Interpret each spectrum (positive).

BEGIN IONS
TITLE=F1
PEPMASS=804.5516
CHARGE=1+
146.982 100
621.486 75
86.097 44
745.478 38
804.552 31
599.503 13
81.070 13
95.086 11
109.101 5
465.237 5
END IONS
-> Ion formula C44H80NNaO8P+; adduct and structure open. Likely class: Glycerophospholipids. Estimated probability 1.00. RT 365 s.
Peak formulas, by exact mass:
81.070 C6H9+
86.097 C5H12N+
95.086 C7H11+
109.101 C8H13+
146.982 C2H5NaO4P+
465.237 C23H39NaO6P+
745.478 C41H71NaO8P+
804.552 precursor

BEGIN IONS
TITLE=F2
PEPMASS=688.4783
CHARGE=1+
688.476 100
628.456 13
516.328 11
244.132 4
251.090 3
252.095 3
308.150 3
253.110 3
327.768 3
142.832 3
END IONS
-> No annotation. RT 365 s.

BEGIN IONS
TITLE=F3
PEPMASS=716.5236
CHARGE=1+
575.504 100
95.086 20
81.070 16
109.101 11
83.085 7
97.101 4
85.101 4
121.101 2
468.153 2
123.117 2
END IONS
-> phosphatidylethanolamine; PE 34:2; C39H74NO8P; [M+H]+. Only the total of carbons and double bonds is known. RT 366 s.
Peak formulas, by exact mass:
81.070 C6H9+
83.085 C6H11+
95.086 C7H11+
109.101 C8H13+
575.504 C37H67O4+

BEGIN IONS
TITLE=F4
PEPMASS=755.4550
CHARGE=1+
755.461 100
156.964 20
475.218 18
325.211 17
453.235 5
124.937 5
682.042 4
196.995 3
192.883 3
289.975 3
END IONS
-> Unknown. RT 371 s.

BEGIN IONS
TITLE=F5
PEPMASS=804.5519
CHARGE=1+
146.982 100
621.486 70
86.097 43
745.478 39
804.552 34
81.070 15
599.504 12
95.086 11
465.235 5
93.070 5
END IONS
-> Ion formula C44H80NNaO8P+; adduct and structure open. Likely class: Glycerophospholipids. Estimated probability 1.00. RT 371 s.
Peak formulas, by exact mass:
81.070 C6H9+
86.097 C5H12N+
93.070 C7H9+
95.086 C7H11+
146.982 C2H5NaO4P+
745.478 C41H71NaO8P+
804.552 precursor

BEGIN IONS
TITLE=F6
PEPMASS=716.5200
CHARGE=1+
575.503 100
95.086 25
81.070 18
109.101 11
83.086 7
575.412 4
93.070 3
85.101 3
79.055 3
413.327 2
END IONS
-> Lipid: PE 34:2 (C39H74NO8P, [M+H]+). Only the total of carbons and double bonds is known. RT 372 s.
Peak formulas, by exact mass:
81.070 C6H9+
83.086 C6H11+
95.086 C7H11+
109.101 C8H13+
575.503 C37H67O4+

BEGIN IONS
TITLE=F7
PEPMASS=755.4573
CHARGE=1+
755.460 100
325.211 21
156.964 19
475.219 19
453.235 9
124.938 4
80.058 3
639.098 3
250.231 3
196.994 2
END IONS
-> Unknown. RT 378 s.

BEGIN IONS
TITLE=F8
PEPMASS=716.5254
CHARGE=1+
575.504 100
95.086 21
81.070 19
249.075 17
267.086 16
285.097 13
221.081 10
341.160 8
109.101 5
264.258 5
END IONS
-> phosphatidylethanolamine; PE 34:2; C39H74NO8P; [M+H]+. Sum composition; the individual chains are not resolved. RT 379 s.
Peak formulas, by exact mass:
81.070 C6H9+
95.086 C7H11+
109.101 C8H13+
221.081 C12H13O4+
249.075 C13H13O5+
575.504 C37H67O4+

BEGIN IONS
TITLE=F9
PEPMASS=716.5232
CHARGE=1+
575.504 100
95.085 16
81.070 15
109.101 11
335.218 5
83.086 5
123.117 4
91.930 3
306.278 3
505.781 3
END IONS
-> Lipid: PE 34:2 (C39H74NO8P, [M+H]+). RT 382 s.
Peak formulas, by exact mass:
81.070 C6H9+
83.086 C6H11+
95.085 C7H11+
109.101 C8H13+
123.117 C9H15+
575.504 C37H67O4+

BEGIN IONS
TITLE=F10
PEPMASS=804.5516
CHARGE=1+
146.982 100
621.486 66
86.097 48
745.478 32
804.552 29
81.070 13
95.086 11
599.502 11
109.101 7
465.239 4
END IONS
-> Ion formula C44H80NNaO8P+; adduct and structure open. Likely class: Glycerophospholipids. Estimated probability 1.00. RT 383 s.
Peak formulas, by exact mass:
81.070 C6H9+
86.097 C5H12N+
95.086 C7H11+
109.101 C8H13+
146.982 C2H5NaO4P+
745.478 C41H71NaO8P+
804.552 precursor

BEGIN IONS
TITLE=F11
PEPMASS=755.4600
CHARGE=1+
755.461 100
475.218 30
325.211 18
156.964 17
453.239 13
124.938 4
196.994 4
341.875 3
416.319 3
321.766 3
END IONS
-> Unknown. RT 384 s.

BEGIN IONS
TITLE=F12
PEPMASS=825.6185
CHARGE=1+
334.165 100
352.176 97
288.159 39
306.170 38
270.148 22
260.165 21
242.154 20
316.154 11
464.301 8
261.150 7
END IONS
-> Unknown. RT 387 s.

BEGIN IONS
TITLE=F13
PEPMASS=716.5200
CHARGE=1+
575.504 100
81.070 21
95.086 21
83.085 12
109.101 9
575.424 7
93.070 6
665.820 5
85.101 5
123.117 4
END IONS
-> Lipid: PE 34:2 (C39H74NO8P, [M+H]+). RT 387 s.
Peak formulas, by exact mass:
81.070 C6H9+
83.085 C6H11+
85.101 C6H13+
93.070 C7H9+
95.086 C7H11+
109.101 C8H13+
123.117 C9H15+
575.504 C37H67O4+

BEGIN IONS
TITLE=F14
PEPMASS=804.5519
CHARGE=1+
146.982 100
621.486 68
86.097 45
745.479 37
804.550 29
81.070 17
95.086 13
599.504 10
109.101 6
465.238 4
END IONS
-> Ion formula C44H80NNaO8P+; adduct and structure open. Likely class: Glycerophospholipids. Estimated probability 1.00. RT 389 s.
Peak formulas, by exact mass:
81.070 C6H9+
86.097 C5H12N+
95.086 C7H11+
109.101 C8H13+
146.982 C2H5NaO4P+
745.479 C41H71NaO8P+
804.550 precursor

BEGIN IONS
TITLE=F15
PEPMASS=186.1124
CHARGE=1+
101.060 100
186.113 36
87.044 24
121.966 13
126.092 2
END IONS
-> Ion formula C9H16NO3+; adduct and structure open. Estimated probability 0.99. RT 389 s.
Peak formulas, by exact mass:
87.044 C4H7O2+
101.060 C5H9O2+
186.113 precursor

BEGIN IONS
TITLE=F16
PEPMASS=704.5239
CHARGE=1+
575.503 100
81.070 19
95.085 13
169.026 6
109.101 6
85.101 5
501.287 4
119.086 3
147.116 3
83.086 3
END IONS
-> Ion formula C38H75NO8P+; adduct and structure open. Likely class: Glycerophospholipids. Estimated probability 1.00. RT 391 s.
Peak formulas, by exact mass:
81.070 C6H9+
85.101 C6H13+
95.085 C7H11+
109.101 C8H13+
169.026 C4H10O5P+
575.503 C37H67O4+

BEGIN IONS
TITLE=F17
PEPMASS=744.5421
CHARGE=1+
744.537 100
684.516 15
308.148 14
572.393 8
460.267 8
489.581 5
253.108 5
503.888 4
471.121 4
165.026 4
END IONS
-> No annotation. RT 391 s.

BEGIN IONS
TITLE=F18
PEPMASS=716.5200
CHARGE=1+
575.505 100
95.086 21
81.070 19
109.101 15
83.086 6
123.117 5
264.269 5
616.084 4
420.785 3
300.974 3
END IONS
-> Fragments are those of a phosphatidylethanolamine. Mass fits PE 34:2, C39H74NO8P, as [M+H]+. RT 394 s.
Peak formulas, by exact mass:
81.070 C6H9+
83.086 C6H11+
95.086 C7H11+
109.101 C8H13+
123.117 C9H15+
264.269 C18H34N+
575.505 C37H67O4+

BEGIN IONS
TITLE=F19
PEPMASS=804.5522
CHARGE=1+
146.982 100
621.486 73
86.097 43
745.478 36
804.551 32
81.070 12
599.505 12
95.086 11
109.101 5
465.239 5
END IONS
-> Ion formula C44H80NNaO8P+; adduct and structure open. Likely class: Glycerophospholipids. Estimated probability 1.00. RT 395 s.
Peak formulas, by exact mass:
81.070 C6H9+
86.097 C5H12N+
95.086 C7H11+
109.101 C8H13+
146.982 C2H5NaO4P+
599.505 C39H67O4+
745.478 C41H71NaO8P+
804.551 precursor

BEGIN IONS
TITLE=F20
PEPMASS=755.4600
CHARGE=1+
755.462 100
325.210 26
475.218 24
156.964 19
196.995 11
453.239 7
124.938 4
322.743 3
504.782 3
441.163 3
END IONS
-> Unassigned. RT 396 s.

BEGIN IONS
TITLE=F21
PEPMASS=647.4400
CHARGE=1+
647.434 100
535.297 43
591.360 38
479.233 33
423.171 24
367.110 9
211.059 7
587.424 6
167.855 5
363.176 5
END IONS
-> No confident match or formula. RT 397 s.

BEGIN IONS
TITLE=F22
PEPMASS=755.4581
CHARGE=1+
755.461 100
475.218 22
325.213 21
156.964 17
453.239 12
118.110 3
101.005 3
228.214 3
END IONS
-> Not annotated. RT 397 s.

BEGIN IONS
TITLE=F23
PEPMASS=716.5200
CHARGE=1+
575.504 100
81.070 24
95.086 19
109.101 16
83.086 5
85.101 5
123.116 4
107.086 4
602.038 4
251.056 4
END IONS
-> Lipid: PE 34:2 (C39H74NO8P, [M+H]+). Only the total of carbons and double bonds is known. RT 400 s.
Peak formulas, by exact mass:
81.070 C6H9+
83.086 C6H11+
85.101 C6H13+
95.086 C7H11+
107.086 C8H11+
109.101 C8H13+
123.116 C9H15+
575.504 C37H67O4+

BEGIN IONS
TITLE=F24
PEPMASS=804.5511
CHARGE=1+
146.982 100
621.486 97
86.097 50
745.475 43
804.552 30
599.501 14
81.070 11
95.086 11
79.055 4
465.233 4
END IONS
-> Ion formula C44H80NNaO8P+; adduct and structure open. Likely class: Glycerophospholipids. Estimated probability 0.96. RT 401 s.
Peak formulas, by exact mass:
79.055 C6H7+
81.070 C6H9+
86.097 C5H12N+
95.086 C7H11+
146.982 C2H5NaO4P+
745.475 C41H71NaO8P+
804.552 precursor

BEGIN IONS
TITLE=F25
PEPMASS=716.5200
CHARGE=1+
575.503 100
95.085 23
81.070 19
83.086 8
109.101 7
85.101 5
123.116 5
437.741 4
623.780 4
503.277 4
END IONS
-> Fragments are those of a phosphatidylethanolamine. Mass fits PE 34:2, C39H74NO8P, as [M+H]+. RT 406 s.
Peak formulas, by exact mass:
81.070 C6H9+
83.086 C6H11+
85.101 C6H13+
95.085 C7H11+
109.101 C8H13+
123.116 C9H15+
575.503 C37H67O4+

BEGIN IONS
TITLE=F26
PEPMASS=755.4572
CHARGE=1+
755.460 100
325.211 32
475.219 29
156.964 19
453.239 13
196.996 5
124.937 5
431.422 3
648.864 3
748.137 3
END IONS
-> Not annotated. RT 406 s.

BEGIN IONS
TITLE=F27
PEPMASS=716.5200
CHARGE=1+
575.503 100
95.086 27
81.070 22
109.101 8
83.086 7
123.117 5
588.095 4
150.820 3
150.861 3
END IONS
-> PE 34:2, C39H74NO8P, [M+H]+; phosphatidylethanolamine by its class-specific fragments. Only the total of carbons and double bonds is known. RT 406 s.
Peak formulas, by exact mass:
81.070 C6H9+
83.086 C6H11+
95.086 C7H11+
109.101 C8H13+
123.117 C9H15+
575.503 C37H67O4+

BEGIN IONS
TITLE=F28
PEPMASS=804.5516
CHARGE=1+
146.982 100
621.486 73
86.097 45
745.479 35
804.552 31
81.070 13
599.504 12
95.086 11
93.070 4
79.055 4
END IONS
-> Ion formula C44H80NNaO8P+; adduct and structure open. Likely class: Glycerophospholipids. Estimated probability 1.00. RT 407 s.
Peak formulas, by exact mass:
81.070 C6H9+
86.097 C5H12N+
95.086 C7H11+
146.982 C2H5NaO4P+
745.479 C41H71NaO8P+
804.552 precursor

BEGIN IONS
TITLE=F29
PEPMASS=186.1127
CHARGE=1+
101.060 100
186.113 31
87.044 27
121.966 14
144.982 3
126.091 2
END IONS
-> Ion formula C9H16NO3+; adduct and structure open. Estimated probability 0.99. RT 408 s.
Peak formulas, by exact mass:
87.044 C4H7O2+
101.060 C5H9O2+
186.113 precursor

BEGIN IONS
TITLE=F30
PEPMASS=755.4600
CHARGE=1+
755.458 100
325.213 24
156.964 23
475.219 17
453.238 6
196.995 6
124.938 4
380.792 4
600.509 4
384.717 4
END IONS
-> No confident match or formula. RT 409 s.

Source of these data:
Source: Zea mays, Bacillus subtilis
MS platform: Q-Exactive
Preparation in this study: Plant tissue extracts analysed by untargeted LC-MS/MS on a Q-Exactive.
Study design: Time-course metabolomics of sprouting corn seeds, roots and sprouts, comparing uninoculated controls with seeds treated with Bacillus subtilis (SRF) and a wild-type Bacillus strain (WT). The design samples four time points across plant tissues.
Material: root
Time: time point T4
Dataset: Corn Time Laps II
Tags: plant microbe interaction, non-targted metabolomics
